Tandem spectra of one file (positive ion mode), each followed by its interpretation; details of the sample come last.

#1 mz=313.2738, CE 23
**very strong, over 50%** 313.2736 [C19H37O3+ (precursor)]
**weak, up to 5%** 299.0627, 257.2473 [C16H33O2+ (loss of C3H4O)], 239.2368 [C16H31O+ (loss of C3H6O2)], 137.1326 [C10H17+], 109.1010 [C8H13+], 95.0854 [C7H11+], 85.1011 [C6H13+], 83.0855 [C6H11+], 81.0699 [C6H9+], 71.0855 [C5H11+], 66.0236, 57.0699 [C4H9+], 57.0334 [C3H5O+]
-> Composition C19H37O3+; not identified further. Class: Glycerolipids. May be an in-source fragment. Confidence 1.00. It comes off at 9.2 min.

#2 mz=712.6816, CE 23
**very strong, over 50%** 694.6707 [C44H88NO4+ (loss of H2O)], 102.1278 [C6H16N+], 88.1122 [C5H14N+]
**strong, 20 to 50%** 676.6613 [C44H86NO3+ (loss of 2 H2O)], 584.1910, 494.1429, 126.1432, 106.1270, 78.0072
-> Ion C44H90NO5+, likely [M+H]+ of C44H89NO5; structure open. Class: Sphingolipids. Confidence 0.91. It comes off at 9.2 min.

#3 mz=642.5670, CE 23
**very strong, over 50%** 481.4254 [C30H57O4+], 453.3934 [C28H53O4+]
**strong, 20 to 50%** 425.3618 [C26H49O4+], 397.3311 [C24H45O4+]
**medium, 5 to 20%** 549.0140, 514.0704, 496.7668, 430.2290, 369.2990 [C22H41O4+], 325.1768, 286.1868, 191.1070 [C12H15O2+], 144.9097, 102.1280
-> Composition C38H76NO6+; not identified further. Class: Glycerolipids. Confidence 0.99. It comes off at 9.2 min.

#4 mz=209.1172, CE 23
**very strong, over 50%** 209.1171 [C12H17O3+ (precursor)], 135.0803 [C9H11O+ (loss of C3H6O2)]
-> Composition C12H17O3+; not identified further. Confidence 0.99. It comes off at 9.2 min.

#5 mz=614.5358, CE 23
**very strong, over 50%** 453.3930 [C28H53O4+], 425.3621 [C26H49O4+], 397.3311 [C24H45O4+]
**medium, 5 to 20%** 415.2528, 369.2995 [C22H41O4+], 359.0659, 357.0695, 356.4073, 275.1814, 250.2528 [C17H32N+], 202.0889, 148.1340, 133.0857, 89.0597
-> Ion C36H72NO6+, likely [M+NH4]+ of C36H68O6; structure open. Class: Glycerolipids. Confidence 0.96. It comes off at 9.2 min.

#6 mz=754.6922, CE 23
**very strong, over 50%** 377.3053 [C24H41O3+], 102.1276
**strong, 20 to 50%** 391.3206 [C25H43O3+], 184.0740
**medium, 5 to 20%** 697.2197, 649.8398, 378.2769 [C23H38O4+•], 363.2895 [C23H39O3+], 202.0888, 201.1045, 186.9498
-> Composition C46H92NO6+; not identified further. Confidence 0.91. It comes off at 9.2 min.

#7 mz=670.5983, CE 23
**very strong, over 50%** 509.4551 [C32H61O4+], 481.4257 [C30H57O4+], 278.2842 [C19H36N+], 102.1277
**strong, 20 to 50%** 453.3916, 425.3619 [C26H49O4+], 397.3315 [C24H45O4+], 369.2993 [C22H41O4+], 276.2687 [C19H34N+]
**medium, 5 to 20%** 421.0790, 213.2372, 175.8263, 161.8424, 105.1057
-> Composition C40H80NO6+; not identified further. Class: Glycerolipids. Confidence 0.99. It comes off at 9.3 min.

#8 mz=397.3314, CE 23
**very strong, over 50%** 397.3310 [C24H45O4+ (precursor)]
**medium, 5 to 20%** 155.1429 [C10H19O+], 127.1116 [C8H15O+], 81.0698 [C6H9+], 57.0699 [C4H9+]
**weak, up to 5%** 253.2154 [C16H29O2+], 225.1856 [C14H25O2+], 109.1011 [C8H13+], 99.0804 [C6H11O+], 95.0856 [C7H11+], 85.1011 [C6H13+], 79.0542 [C6H7+], 71.0854 [C5H11+], 67.0543 [C5H7+]
-> Composition C24H45O4+; not identified further. Class: Fatty Acyls. May be an in-source fragment. Confidence 0.99. It comes off at 9.3 min.

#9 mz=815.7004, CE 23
**very strong, over 50%** 184.0733 [C5H15NO4P+]
**weak, up to 5%** 630.5525
-> Lipid: SM 42:1;O2 (C47H95N2O6P, [M+H]+). It comes off at 9.3 min.

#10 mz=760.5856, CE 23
**very strong, over 50%** 184.0732 [C5H15NO4P+]
**strong, 20 to 50%** 760.5809 [C42H83NO8P+ (precursor)]
**medium, 5 to 20%** 505.1050, 431.0869, 299.0616
**weak, up to 5%** 430.0908, 429.0909, 417.0346, 357.0685, 355.0717, 301.0603, 300.0630, 281.0518
-> Ion C42H83NO8P+, likely [M+H]+ of C42H82NO8P; structure open. Class: Glycerophospholipids. Confidence 0.95. It comes off at 9.3 min.

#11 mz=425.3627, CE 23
**very strong, over 50%** 425.3623 [C26H49O4+ (precursor)]
**medium, 5 to 20%** 155.1430 [C10H19O+], 127.1117 [C8H15O+], 81.0698 [C6H9+], 57.0699 [C4H9+]
**weak, up to 5%** 421.0815, 407.1627, 193.8191, 183.1741 [C12H23O+], 109.1013 [C8H13+], 99.0805 [C6H11O+], 95.0855 [C7H11+], 85.1013 [C6H13+], 71.0855 [C5H11+]
-> Composition C26H49O4+; not identified further. May be an in-source fragment. Confidence 1.00. It comes off at 9.3 min.

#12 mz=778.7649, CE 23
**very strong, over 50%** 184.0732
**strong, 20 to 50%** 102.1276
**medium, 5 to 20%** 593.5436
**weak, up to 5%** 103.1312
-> Unknown. It comes off at 9.3 min.

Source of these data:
Source: Homo sapiens
Acquired on: Thermo Orbitrap Exploris 240
Strain: HFF-hTERT fibroblasts
Treatment: HCMV infection (TB40/E-GFP)
Time: 72 hours post infection
Material: cultured fibroblast cells
This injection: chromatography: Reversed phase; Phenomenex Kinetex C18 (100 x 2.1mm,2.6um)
Data set: Measuring PC synthesis via Land Cycle in HCMV infected fibroblasts using labeled LPC(17:0).
